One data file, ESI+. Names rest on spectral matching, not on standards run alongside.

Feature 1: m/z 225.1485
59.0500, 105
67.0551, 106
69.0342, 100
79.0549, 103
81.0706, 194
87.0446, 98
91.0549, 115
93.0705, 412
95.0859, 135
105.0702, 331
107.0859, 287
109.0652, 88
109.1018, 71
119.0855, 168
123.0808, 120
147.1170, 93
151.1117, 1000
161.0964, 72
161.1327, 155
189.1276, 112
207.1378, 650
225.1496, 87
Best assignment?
C13H21O3+; most likely C13H20O3 as [M+H]+. No structure assigned. (p = 0.89). Collision energy 27.5.
Peak assignments: 59.0500 C3H7O+ | 67.0551 C5H7+ | 69.0342 C4H5O+ | 79.0549 C6H7+ | 81.0706 C6H9+ | 87.0446 C4H7O2+ | 91.0549 C7H7+ | 93.0705 C7H9+ | 95.0859 C7H11+ | 105.0702 C8H9+ | 107.0859 C8H11+ | 109.0652 C7H9O+ | 109.1018 C8H13+ | 119.0855 C9H11+ | 123.0808 C8H11O+ | 147.1170 C11H15+ (C2H6O3 lost) | 151.1117 C10H15O+ (C3H6O2 lost) | 161.0964 C11H13O+ (C2H8O2 lost) | 161.1327 C12H17+ (CH2O2 + H2O lost) | 189.1276 C13H17O+ (2 H2O lost) | 207.1378 C13H19O2+ (H2O lost) | 225.1496 C13H21O3+ precursor

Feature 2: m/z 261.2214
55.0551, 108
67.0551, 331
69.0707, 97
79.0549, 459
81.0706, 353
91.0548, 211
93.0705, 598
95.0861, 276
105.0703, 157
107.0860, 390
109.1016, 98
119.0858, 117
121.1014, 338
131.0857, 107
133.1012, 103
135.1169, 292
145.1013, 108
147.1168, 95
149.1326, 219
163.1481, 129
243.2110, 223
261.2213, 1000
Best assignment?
The ion is C18H29O+. (p = 1.00). Collision energy 27.5.
Peak assignments: 55.0551 C4H7+ | 67.0551 C5H7+ | 69.0707 C5H9+ | 79.0549 C6H7+ | 81.0706 C6H9+ | 91.0548 C7H7+ | 93.0705 C7H9+ | 95.0861 C7H11+ | 105.0703 C8H9+ | 107.0860 C8H11+ | 109.1016 C8H13+ | 119.0858 C9H11+ | 121.1014 C9H13+ | 131.0857 C10H11+ | 133.1012 C10H13+ | 135.1169 C10H15+ | 145.1013 C11H13+ | 147.1168 C11H15+ | 149.1326 C11H17+ | 163.1481 C12H19+ (C6H10O lost) | 243.2110 C18H27+ (H2O lost) | 261.2213 C18H29O+ precursor

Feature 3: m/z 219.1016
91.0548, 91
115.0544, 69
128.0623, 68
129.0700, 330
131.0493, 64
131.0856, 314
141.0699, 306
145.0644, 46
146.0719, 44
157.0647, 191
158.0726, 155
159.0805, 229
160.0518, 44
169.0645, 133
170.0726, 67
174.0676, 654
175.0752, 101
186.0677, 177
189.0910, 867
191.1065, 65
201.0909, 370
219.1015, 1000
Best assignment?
The ion is C13H15O3+. (p = 1.00). Collision energy 27.5.
Peak assignments: 91.0548 C7H7+ | 115.0544 C9H7+ | 129.0700 C10H9+ (C3H6O3 lost) | 131.0493 C9H7O+ (C4H8O2 lost) | 131.0856 C10H11+ (C3H4O3 lost) | 141.0699 C11H9+ (C2H6O3 lost) | 145.0644 C10H9O+ (C3H6O2 lost) | 157.0647 C11H9O+ (C2H6O2 lost) | 158.0726 C11H10O+• | 159.0805 C11H11O+ (C2H4O2 lost) | 169.0645 C12H9O+ (CH6O2 lost) | 174.0676 C11H10O2+• | 175.0752 C11H11O2+ (C2H4O lost) | 186.0677 C12H10O2+• | 189.0910 C12H13O2+ (CH2O lost) | 191.1065 C12H15O2+ (CO lost) | 201.0909 C13H13O2+ (H2O lost) | 219.1015 C13H15O3+ precursor

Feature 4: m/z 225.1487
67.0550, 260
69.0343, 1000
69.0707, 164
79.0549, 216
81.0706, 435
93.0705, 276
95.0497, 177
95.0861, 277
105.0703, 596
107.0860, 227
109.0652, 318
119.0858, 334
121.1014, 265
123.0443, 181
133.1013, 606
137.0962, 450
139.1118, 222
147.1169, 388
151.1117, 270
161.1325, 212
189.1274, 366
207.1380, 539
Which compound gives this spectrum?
C13H21O3+; most likely C13H20O3 as [M+H]+. No structure assigned. (p = 0.99). Collision energy 27.5.
Peak assignments: 67.0550 C5H7+ | 69.0343 C4H5O+ | 69.0707 C5H9+ | 79.0549 C6H7+ | 81.0706 C6H9+ | 93.0705 C7H9+ | 95.0497 C6H7O+ | 95.0861 C7H11+ | 105.0703 C8H9+ | 107.0860 C8H11+ | 109.0652 C7H9O+ | 119.0858 C9H11+ | 121.1014 C9H13+ | 123.0443 C7H7O2+ | 133.1013 C10H13+ (C3H8O3 lost) | 137.0962 C9H13O+ (C4H8O2 lost) | 139.1118 C9H15O+ (C4H6O2 lost) | 147.1169 C11H15+ (C2H6O3 lost) | 151.1117 C10H15O+ (C3H6O2 lost) | 161.1325 C12H17+ (CH2O2 + H2O lost) | 189.1274 C13H17O+ (2 H2O lost) | 207.1380 C13H19O2+ (H2O lost)

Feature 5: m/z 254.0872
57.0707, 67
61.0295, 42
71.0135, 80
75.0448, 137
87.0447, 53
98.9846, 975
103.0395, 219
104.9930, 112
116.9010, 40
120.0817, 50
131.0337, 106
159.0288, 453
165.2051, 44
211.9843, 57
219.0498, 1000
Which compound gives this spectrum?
C8H16NO8+; most likely C8H12O8 as [M+NH4]+. No structure assigned. (p = 0.92). Collision energy 27.5.
Possible structures for C8H12O8 [M+NH4]+ (probability): COC(=O)C(O)C(O)(C(=O)OC)C(=O)OC (in silico) (13%) | COC(=O)C(O)C(O)(CC(=O)O)C(=O)OC (9%) | none of these (78%)
Peak assignments: 57.0707 C4H9+ | 71.0135 C3H3O2+ | 75.0448 C3H7O2+ | 87.0447 C4H7O2+ | 103.0395 C4H7O3+ | 131.0337 C5H7O4+ | 159.0288 C6H7O5+ (C2H9NO3 lost) | 219.0498 C8H11O7+ (H2O + NH3 lost)

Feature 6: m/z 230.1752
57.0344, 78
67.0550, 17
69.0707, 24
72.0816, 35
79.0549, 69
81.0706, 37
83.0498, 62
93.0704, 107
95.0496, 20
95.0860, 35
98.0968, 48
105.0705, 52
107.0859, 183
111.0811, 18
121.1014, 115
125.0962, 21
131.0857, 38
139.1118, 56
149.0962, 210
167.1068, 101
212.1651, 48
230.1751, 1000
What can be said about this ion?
The ion is C12H24NO3+. (p = 1.00). Collision energy 27.5.
Peak assignments: 57.0344 C3H5O+ | 67.0550 C5H7+ | 69.0707 C5H9+ | 72.0816 C4H10N+ | 79.0549 C6H7+ | 81.0706 C6H9+ | 83.0498 C5H7O+ | 93.0704 C7H9+ | 95.0496 C6H7O+ | 95.0860 C7H11+ | 98.0968 C6H12N+ | 105.0705 C8H9+ | 107.0859 C8H11+ | 111.0811 C7H11O+ | 121.1014 C9H13+ | 125.0962 C8H13O+ | 131.0857 C10H11+ (C2H13NO3 lost) | 139.1118 C9H15O+ (C3H9NO2 lost) | 149.0962 C10H13O+ (C2H11NO2 lost) | 167.1068 C10H15O2+ (C2H9NO lost) | 212.1651 C12H22NO2+ (H2O lost) | 230.1751 C12H24NO3+ precursor

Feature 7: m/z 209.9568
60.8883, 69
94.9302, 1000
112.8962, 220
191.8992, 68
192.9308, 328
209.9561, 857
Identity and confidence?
Not annotated. Collision energy 27.5.

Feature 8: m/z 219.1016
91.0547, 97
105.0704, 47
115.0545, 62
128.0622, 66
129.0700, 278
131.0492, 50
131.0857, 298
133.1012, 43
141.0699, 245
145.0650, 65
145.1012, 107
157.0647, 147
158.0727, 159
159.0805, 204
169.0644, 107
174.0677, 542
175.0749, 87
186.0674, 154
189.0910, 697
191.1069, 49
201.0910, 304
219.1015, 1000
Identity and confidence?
The ion is C13H15O3+. (p = 1.00). Collision energy 27.5.
Peak assignments: 91.0547 C7H7+ | 105.0704 C8H9+ | 115.0545 C9H7+ | 129.0700 C10H9+ (C3H6O3 lost) | 131.0492 C9H7O+ (C4H8O2 lost) | 131.0857 C10H11+ (C3H4O3 lost) | 133.1012 C10H13+ (C3H2O3 lost) | 141.0699 C11H9+ (C2H6O3 lost) | 145.0650 C10H9O+ (C3H6O2 lost) | 145.1012 C11H13+ (C2H2O3 lost) | 157.0647 C11H9O+ (C2H6O2 lost) | 158.0727 C11H10O+• | 159.0805 C11H11O+ (C2H4O2 lost) | 169.0644 C12H9O+ (CH6O2 lost) | 174.0677 C11H10O2+• | 175.0749 C11H11O2+ (C2H4O lost) | 186.0674 C12H10O2+• | 189.0910 C12H13O2+ (CH2O lost) | 191.1069 C12H15O2+ (CO lost) | 201.0910 C13H13O2+ (H2O lost) | 219.1015 C13H15O3+ precursor

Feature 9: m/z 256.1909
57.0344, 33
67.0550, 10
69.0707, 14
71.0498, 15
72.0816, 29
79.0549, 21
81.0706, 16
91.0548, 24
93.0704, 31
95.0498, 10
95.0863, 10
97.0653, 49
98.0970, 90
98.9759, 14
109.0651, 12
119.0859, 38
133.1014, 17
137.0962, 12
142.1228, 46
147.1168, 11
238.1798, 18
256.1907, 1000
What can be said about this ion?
The ion is C14H26NO3+. (p = 0.97). Collision energy 27.5.
Peak assignments: 57.0344 C3H5O+ | 67.0550 C5H7+ | 69.0707 C5H9+ | 71.0498 C4H7O+ | 72.0816 C4H10N+ | 79.0549 C6H7+ | 81.0706 C6H9+ | 91.0548 C7H7+ | 93.0704 C7H9+ | 95.0498 C6H7O+ | 95.0863 C7H11+ | 97.0653 C6H9O+ | 98.0970 C6H12N+ | 109.0651 C7H9O+ | 119.0859 C9H11+ | 133.1014 C10H13+ | 137.0962 C9H13O+ | 142.1228 C8H16NO+ | 147.1168 C11H15+ | 238.1798 C14H24NO2+ (H2O lost) | 256.1907 C14H26NO3+ precursor

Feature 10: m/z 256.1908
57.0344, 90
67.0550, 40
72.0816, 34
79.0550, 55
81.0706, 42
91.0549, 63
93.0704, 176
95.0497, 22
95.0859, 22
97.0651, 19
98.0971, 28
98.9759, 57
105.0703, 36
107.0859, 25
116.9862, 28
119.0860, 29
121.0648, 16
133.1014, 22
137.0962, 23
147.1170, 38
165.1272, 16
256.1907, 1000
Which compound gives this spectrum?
The ion is C14H26NO3+. (p = 0.99). Collision energy 27.5.
Peak assignments: 57.0344 C3H5O+ | 67.0550 C5H7+ | 72.0816 C4H10N+ | 79.0550 C6H7+ | 81.0706 C6H9+ | 91.0549 C7H7+ | 93.0704 C7H9+ | 95.0497 C6H7O+ | 95.0859 C7H11+ | 97.0651 C6H9O+ | 98.0971 C6H12N+ | 105.0703 C8H9+ | 107.0859 C8H11+ | 119.0860 C9H11+ | 121.0648 C8H9O+ | 133.1014 C10H13+ | 137.0962 C9H13O+ | 147.1170 C11H15+ | 165.1272 C11H17O+ (C3H9NO2 lost) | 256.1907 C14H26NO3+ precursor

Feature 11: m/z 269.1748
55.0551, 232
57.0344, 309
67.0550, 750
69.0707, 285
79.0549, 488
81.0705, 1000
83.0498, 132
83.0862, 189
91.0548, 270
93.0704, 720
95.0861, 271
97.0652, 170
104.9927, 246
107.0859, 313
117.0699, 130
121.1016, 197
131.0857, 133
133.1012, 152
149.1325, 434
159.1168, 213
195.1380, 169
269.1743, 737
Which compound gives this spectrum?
The ion is C15H25O4+. (p = 1.00). Collision energy 27.5.
Peak assignments: 55.0551 C4H7+ | 57.0344 C3H5O+ | 67.0550 C5H7+ | 69.0707 C5H9+ | 79.0549 C6H7+ | 81.0705 C6H9+ | 83.0498 C5H7O+ | 83.0862 C6H11+ | 91.0548 C7H7+ | 93.0704 C7H9+ | 95.0861 C7H11+ | 97.0652 C6H9O+ | 107.0859 C8H11+ | 117.0699 C9H9+ | 121.1016 C9H13+ | 131.0857 C10H11+ | 133.1012 C10H13+ | 149.1325 C11H17+ | 159.1168 C12H15+ | 195.1380 C12H19O2+ (C3H6O2 lost) | 269.1743 C15H25O4+ precursor

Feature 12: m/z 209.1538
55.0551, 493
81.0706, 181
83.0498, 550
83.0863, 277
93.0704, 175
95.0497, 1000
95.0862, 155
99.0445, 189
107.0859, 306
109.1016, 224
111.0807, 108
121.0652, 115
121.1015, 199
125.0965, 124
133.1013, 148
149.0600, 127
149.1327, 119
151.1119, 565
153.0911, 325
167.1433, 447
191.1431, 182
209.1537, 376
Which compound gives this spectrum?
The ion is C13H21O2+. (p = 1.00). Collision energy 27.5.
Peak assignments: 55.0551 C4H7+ | 81.0706 C6H9+ | 83.0498 C5H7O+ | 83.0863 C6H11+ | 93.0704 C7H9+ | 95.0497 C6H7O+ | 95.0862 C7H11+ | 99.0445 C5H7O2+ | 107.0859 C8H11+ | 109.1016 C8H13+ | 111.0807 C7H11O+ (C6H10O lost) | 121.0652 C8H9O+ (C5H12O lost) | 121.1015 C9H13+ (C4H8O2 lost) | 125.0965 C8H13O+ (C5H8O lost) | 133.1013 C10H13+ (C3H8O2 lost) | 149.1327 C11H17+ (C2H4O2 lost) | 151.1119 C10H15O+ (C3H6O lost) | 153.0911 C9H13O2+ (C4H8 lost) | 167.1433 C11H19O+ (C2H2O lost) | 191.1431 C13H19O+ (H2O lost) | 209.1537 C13H21O2+ precursor

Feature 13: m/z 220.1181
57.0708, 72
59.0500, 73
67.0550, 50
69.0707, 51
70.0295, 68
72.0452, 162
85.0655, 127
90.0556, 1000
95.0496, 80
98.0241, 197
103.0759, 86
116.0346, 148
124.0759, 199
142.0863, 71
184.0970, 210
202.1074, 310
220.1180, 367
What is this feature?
Level 2: pantothenic acid | C9H17NO5 | [M+H]+ | CC(C)(CO)C(O)C(=O)NCCC(=O)O. Collision energy 27.5.
Peak assignments: 57.0708 C4H9+ | 59.0500 C3H7O+ | 67.0550 C5H7+ | 69.0707 C5H9+ | 70.0295 C3H4NO+ | 72.0452 C3H6NO+ | 85.0655 C5H9O+ | 90.0556 C3H8NO2+ | 95.0496 C6H7O+ | 98.0241 C4H4NO2+ | 103.0759 C5H11O2+ (piece *C(O)C(C)(C)CO) | 116.0346 C4H6NO3+ (piece *C(=O)NCCC(=O)O) | 124.0759 C7H10NO+ (C2H8O4 lost) | 142.0863 C7H12NO2+ (C2H6O3 lost) | 184.0970 C9H14NO3+ (2 H2O lost) | 202.1074 C9H16NO4+ (H2O lost) | 220.1180 C9H18NO5+ precursor

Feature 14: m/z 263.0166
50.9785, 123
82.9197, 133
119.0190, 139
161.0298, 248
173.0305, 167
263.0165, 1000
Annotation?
Unknown. Collision energy 27.5.

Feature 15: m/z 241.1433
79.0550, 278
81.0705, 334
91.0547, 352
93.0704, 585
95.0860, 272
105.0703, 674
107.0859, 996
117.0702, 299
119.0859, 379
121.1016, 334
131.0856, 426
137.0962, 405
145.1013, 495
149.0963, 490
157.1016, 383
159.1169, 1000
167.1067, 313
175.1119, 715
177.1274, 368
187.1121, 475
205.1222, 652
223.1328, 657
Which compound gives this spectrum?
C13H21O4+; most likely C13H20O4 as [M+H]+. No structure assigned. (p = 0.91). Collision energy 27.5.
Possible structures for C13H20O4 [M+H]+ (probability): CC(=O)C=CC1(O)C2(C)COC1(C)CC(O)C2 (43%) | none of these (57%)
Peak assignments: 79.0550 C6H7+ | 81.0705 C6H9+ | 91.0547 C7H7+ | 93.0704 C7H9+ | 95.0860 C7H11+ | 105.0703 C8H9+ | 107.0859 C8H11+ | 117.0702 C9H9+ | 119.0859 C9H11+ | 121.1016 C9H13+ | 131.0856 C10H11+ | 137.0962 C9H13O+ | 145.1013 C11H13+ (C2H8O4 lost) | 149.0963 C10H13O+ (C3H8O3 lost) | 157.1016 C12H13+ (CH8O4 lost) | 159.1169 C12H15+ (CH6O4 lost) | 167.1067 C10H15O2+ (C3H6O2 lost) | 175.1119 C12H15O+ (CH6O3 lost) | 177.1274 C12H17O+ (CH2O2 + H2O lost) | 187.1121 C13H15O+ (3 H2O lost) | 205.1222 C13H17O2+ (2 H2O lost) | 223.1328 C13H19O3+ (H2O lost)

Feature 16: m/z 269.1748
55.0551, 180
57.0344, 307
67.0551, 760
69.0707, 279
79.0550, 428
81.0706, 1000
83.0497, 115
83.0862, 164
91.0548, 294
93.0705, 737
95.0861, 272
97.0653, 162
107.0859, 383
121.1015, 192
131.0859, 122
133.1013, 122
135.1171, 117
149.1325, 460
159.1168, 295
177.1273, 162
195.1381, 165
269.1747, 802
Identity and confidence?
The ion is C15H25O4+. (p = 1.00). Collision energy 27.5.
Peak assignments: 55.0551 C4H7+ | 57.0344 C3H5O+ | 67.0551 C5H7+ | 69.0707 C5H9+ | 79.0550 C6H7+ | 81.0706 C6H9+ | 83.0497 C5H7O+ | 83.0862 C6H11+ | 91.0548 C7H7+ | 93.0705 C7H9+ | 95.0861 C7H11+ | 97.0653 C6H9O+ | 107.0859 C8H11+ | 121.1015 C9H13+ | 131.0859 C10H11+ | 133.1013 C10H13+ | 135.1171 C10H15+ | 149.1325 C11H17+ | 159.1168 C12H15+ | 177.1273 C12H17O+ (C3H8O3 lost) | 195.1381 C12H19O2+ (C3H6O2 lost) | 269.1747 C15H25O4+ precursor

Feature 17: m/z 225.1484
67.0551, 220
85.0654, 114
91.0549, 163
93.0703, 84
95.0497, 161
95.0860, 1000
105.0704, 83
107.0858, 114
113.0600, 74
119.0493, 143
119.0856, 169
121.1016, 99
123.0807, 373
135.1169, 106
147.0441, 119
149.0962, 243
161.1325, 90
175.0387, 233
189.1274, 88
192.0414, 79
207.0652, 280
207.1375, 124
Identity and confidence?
The ion is C13H21O3+. (p = 1.00). Collision energy 27.5.
Peak assignments: 67.0551 C5H7+ | 85.0654 C5H9O+ | 91.0549 C7H7+ | 93.0703 C7H9+ | 95.0497 C6H7O+ | 95.0860 C7H11+ | 105.0704 C8H9+ | 107.0858 C8H11+ | 113.0600 C6H9O2+ | 119.0493 C8H7O+ | 119.0856 C9H11+ | 121.1016 C9H13+ | 123.0807 C8H11O+ | 135.1169 C10H15+ (C3H6O3 lost) | 149.0962 C10H13O+ (C3H8O2 lost) | 161.1325 C12H17+ (CH2O2 + H2O lost) | 189.1274 C13H17O+ (2 H2O lost) | 207.1375 C13H19O2+ (H2O lost)

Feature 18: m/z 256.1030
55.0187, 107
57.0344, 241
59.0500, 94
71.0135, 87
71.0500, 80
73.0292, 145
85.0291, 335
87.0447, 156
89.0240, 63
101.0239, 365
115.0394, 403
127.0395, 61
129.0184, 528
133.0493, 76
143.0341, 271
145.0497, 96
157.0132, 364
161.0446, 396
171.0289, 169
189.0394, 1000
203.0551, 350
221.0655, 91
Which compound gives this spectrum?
C8H18NO8+; most likely C8H14O8 as [M+NH4]+. No structure assigned. (p = 0.97). Collision energy 27.5.
Peak assignments: 55.0187 C3H3O+ | 57.0344 C3H5O+ | 59.0500 C3H7O+ | 71.0135 C3H3O2+ | 71.0500 C4H7O+ | 73.0292 C3H5O2+ | 85.0291 C4H5O2+ | 87.0447 C4H7O2+ | 89.0240 C3H5O3+ | 101.0239 C4H5O3+ | 115.0394 C5H7O3+ | 127.0395 C6H7O3+ | 129.0184 C5H5O4+ | 133.0493 C5H9O4+ | 143.0341 C6H7O4+ | 145.0497 C6H9O4+ | 157.0132 C6H5O5+ (C2H13NO3 lost) | 161.0446 C6H9O5+ (C2H9NO3 lost) | 171.0289 C7H7O5+ (CH11NO3 lost) | 189.0394 C7H9O6+ (CH9NO2 lost) | 203.0551 C8H11O6+ (2 H2O + NH3 lost) | 221.0655 C8H13O7+ (H2O + NH3 lost)

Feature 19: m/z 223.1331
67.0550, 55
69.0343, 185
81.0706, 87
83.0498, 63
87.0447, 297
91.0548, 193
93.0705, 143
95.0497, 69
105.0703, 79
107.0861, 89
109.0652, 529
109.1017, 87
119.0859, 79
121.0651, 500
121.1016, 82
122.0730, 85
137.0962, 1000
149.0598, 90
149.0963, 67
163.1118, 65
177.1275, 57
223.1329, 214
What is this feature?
C13H19O3+; most likely C13H18O3 as [M+H]+. No structure assigned. (p = 0.82). Collision energy 27.5.
Peak assignments: 67.0550 C5H7+ | 69.0343 C4H5O+ | 81.0706 C6H9+ | 83.0498 C5H7O+ | 87.0447 C4H7O2+ | 91.0548 C7H7+ | 93.0705 C7H9+ | 95.0497 C6H7O+ | 105.0703 C8H9+ | 107.0861 C8H11+ | 109.0652 C7H9O+ | 109.1017 C8H13+ | 119.0859 C9H11+ | 121.0651 C8H9O+ | 121.1016 C9H13+ | 137.0962 C9H13O+ (C4H6O2 lost) | 149.0598 C9H9O2+ (C4H10O lost) | 149.0963 C10H13O+ (C3H6O2 lost) | 163.1118 C11H15O+ (C2H4O2 lost) | 177.1275 C12H17O+ (CH2O2 lost) | 223.1329 C13H19O3+ precursor

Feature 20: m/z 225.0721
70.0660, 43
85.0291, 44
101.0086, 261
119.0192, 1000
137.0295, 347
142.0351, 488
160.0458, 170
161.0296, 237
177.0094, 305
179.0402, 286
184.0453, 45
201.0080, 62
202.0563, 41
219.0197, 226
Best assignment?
No confident match or formula. Collision energy 27.5.

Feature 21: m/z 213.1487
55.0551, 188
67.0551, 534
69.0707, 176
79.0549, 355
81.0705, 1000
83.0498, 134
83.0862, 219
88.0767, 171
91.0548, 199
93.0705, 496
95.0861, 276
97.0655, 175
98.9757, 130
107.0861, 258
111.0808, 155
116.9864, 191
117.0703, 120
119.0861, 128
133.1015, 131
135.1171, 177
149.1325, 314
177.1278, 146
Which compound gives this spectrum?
The ion is C12H21O3+. (p = 1.00). Collision energy 27.5.
Possible structures for C12H22O4 [M+H-H2O]+ (probability): Dodecanedioic acid, O=C(O)CCCCCCCCCCC(=O)O (13%) | none of these (87%)
Peak assignments: 55.0551 C4H7+ | 67.0551 C5H7+ | 69.0707 C5H9+ | 79.0549 C6H7+ | 81.0705 C6H9+ | 83.0498 C5H7O+ | 83.0862 C6H11+ | 91.0548 C7H7+ | 93.0705 C7H9+ | 95.0861 C7H11+ | 97.0655 C6H9O+ | 107.0861 C8H11+ | 111.0808 C7H11O+ | 117.0703 C9H9+ (C3H12O3 lost) | 119.0861 C9H11+ (C3H10O3 lost) | 133.1015 C10H13+ (C2H8O3 lost) | 135.1171 C10H15+ (C2H6O3 lost) | 149.1325 C11H17+ (CH2O2 + H2O lost) | 177.1278 C12H17O+ (2 H2O lost)

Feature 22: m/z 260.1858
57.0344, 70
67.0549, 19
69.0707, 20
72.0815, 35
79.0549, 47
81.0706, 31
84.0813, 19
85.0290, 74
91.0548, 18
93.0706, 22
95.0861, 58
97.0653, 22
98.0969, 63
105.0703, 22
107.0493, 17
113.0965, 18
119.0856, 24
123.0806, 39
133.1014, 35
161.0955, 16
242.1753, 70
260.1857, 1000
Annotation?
The ion is C13H26NO4+. (p = 0.99). Collision energy 27.5.
Peak assignments: 57.0344 C3H5O+ | 67.0549 C5H7+ | 69.0707 C5H9+ | 72.0815 C4H10N+ | 79.0549 C6H7+ | 81.0706 C6H9+ | 84.0813 C5H10N+ | 85.0290 C4H5O2+ | 91.0548 C7H7+ | 93.0706 C7H9+ | 95.0861 C7H11+ | 97.0653 C6H9O+ | 98.0969 C6H12N+ | 105.0703 C8H9+ | 107.0493 C7H7O+ | 113.0965 C7H13O+ | 119.0856 C9H11+ | 123.0806 C8H11O+ | 133.1014 C10H13+ | 161.0955 C11H13O+ (C2H13NO3 lost) | 242.1753 C13H24NO3+ (H2O lost) | 260.1857 C13H26NO4+ precursor

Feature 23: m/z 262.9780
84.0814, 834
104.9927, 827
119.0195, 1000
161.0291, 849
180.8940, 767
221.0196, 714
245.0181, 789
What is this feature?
Unassigned. Collision energy 27.5.

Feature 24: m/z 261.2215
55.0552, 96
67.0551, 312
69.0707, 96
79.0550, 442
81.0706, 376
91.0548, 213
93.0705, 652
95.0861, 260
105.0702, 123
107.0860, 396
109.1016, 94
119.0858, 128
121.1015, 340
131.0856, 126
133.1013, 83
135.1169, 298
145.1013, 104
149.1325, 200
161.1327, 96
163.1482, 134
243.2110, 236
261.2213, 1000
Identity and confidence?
The ion is C18H29O+. (p = 1.00). Collision energy 27.5.
Peak assignments: 55.0552 C4H7+ | 67.0551 C5H7+ | 69.0707 C5H9+ | 79.0550 C6H7+ | 81.0706 C6H9+ | 91.0548 C7H7+ | 93.0705 C7H9+ | 95.0861 C7H11+ | 105.0702 C8H9+ | 107.0860 C8H11+ | 109.1016 C8H13+ | 119.0858 C9H11+ | 121.1015 C9H13+ | 131.0856 C10H11+ | 133.1013 C10H13+ | 135.1169 C10H15+ | 145.1013 C11H13+ | 149.1325 C11H17+ | 161.1327 C12H17+ | 163.1482 C12H19+ (C6H10O lost) | 243.2110 C18H27+ (H2O lost) | 261.2213 C18H29O+ precursor

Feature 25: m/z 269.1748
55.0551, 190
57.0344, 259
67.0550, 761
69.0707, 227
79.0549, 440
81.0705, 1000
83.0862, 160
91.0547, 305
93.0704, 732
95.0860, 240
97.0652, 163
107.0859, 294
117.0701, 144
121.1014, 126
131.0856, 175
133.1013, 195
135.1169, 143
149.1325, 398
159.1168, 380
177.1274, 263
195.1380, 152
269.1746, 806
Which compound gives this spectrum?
The ion is C15H25O4+. (p = 1.00). Collision energy 27.5.
Peak assignments: 55.0551 C4H7+ | 57.0344 C3H5O+ | 67.0550 C5H7+ | 69.0707 C5H9+ | 79.0549 C6H7+ | 81.0705 C6H9+ | 83.0862 C6H11+ | 91.0547 C7H7+ | 93.0704 C7H9+ | 95.0860 C7H11+ | 97.0652 C6H9O+ | 107.0859 C8H11+ | 117.0701 C9H9+ | 121.1014 C9H13+ | 131.0856 C10H11+ | 133.1013 C10H13+ | 135.1169 C10H15+ | 149.1325 C11H17+ | 159.1168 C12H15+ | 177.1274 C12H17O+ (C3H8O3 lost) | 195.1380 C12H19O2+ (C3H6O2 lost) | 269.1746 C15H25O4+ precursor

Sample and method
Source given for the study: Pinellia ternata
Instrument: Q Exactive
Data set: Reference metabolome of Pinellia ternata, several tissues, redundant spectra removed
